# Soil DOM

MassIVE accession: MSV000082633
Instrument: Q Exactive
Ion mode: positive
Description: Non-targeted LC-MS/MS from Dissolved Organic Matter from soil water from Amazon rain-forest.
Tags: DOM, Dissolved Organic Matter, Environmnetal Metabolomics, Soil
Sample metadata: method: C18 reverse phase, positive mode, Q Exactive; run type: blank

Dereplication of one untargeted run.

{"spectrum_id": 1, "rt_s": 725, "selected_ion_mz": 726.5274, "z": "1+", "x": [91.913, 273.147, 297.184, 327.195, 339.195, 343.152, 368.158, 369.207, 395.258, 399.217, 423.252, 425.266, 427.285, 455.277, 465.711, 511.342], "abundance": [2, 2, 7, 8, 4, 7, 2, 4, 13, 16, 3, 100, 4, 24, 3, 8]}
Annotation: Not annotated.

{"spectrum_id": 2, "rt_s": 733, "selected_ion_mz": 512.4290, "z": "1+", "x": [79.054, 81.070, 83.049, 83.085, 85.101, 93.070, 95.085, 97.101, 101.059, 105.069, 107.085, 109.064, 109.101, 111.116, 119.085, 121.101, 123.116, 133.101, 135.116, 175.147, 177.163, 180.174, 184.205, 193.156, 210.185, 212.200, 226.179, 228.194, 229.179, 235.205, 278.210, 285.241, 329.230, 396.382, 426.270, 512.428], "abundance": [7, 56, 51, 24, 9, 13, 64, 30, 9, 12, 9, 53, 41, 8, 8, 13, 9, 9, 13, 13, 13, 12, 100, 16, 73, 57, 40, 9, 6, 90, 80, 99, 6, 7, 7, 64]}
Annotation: Best ion formula, uncertain: C30H58NO5+. Estimated probability 0.84.
Peak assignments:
512.428 = C30H58NO5+ precursor
396.382 = C25H50NO2+
285.241 = C17H33O3+
278.210 = C17H28NO2+
235.205 = C16H27O+
229.179 = C13H25O3+
228.194 = C13H26NO2+
226.179 = C13H24NO2+
212.200 = C13H26NO+
210.185 = C13H24NO+
184.205 = C12H26N+
180.174 = C12H22N+
177.163 = C13H21+
175.147 = C13H19+
135.116 = C10H15+
133.101 = C10H13+
123.116 = C9H15+
121.101 = C9H13+
119.085 = C9H11+
111.116 = C8H15+
109.101 = C8H13+
109.064 = C7H9O+
107.085 = C8H11+
105.069 = C8H9+
101.059 = C5H9O2+
97.101 = C7H13+
95.085 = C7H11+
93.070 = C7H9+
85.101 = C6H13+
83.085 = C6H11+
83.049 = C5H7O+
81.070 = C6H9+
79.054 = C6H7+

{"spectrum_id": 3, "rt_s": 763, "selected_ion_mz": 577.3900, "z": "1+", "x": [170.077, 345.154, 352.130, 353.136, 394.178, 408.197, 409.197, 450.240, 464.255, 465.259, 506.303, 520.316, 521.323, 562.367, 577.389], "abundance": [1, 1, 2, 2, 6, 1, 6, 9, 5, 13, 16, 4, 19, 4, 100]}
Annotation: Unassigned.

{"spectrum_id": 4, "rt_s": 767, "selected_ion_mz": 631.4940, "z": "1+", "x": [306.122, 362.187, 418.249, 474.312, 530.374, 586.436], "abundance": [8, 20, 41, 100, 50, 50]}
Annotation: Unknown.

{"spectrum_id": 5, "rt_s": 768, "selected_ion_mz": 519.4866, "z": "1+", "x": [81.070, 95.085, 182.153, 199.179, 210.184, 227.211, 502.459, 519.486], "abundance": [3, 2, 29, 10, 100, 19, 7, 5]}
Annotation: Ion formula C33H63N2O2+; adduct and structure open. Estimated probability 0.97.
Peak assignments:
519.486 = C33H63N2O2+ precursor
502.459 = C33H60NO2+ (NH3 lost)
227.211 = C13H27N2O+
210.184 = C13H24NO+
199.179 = C11H23N2O+
182.153 = C11H20NO+
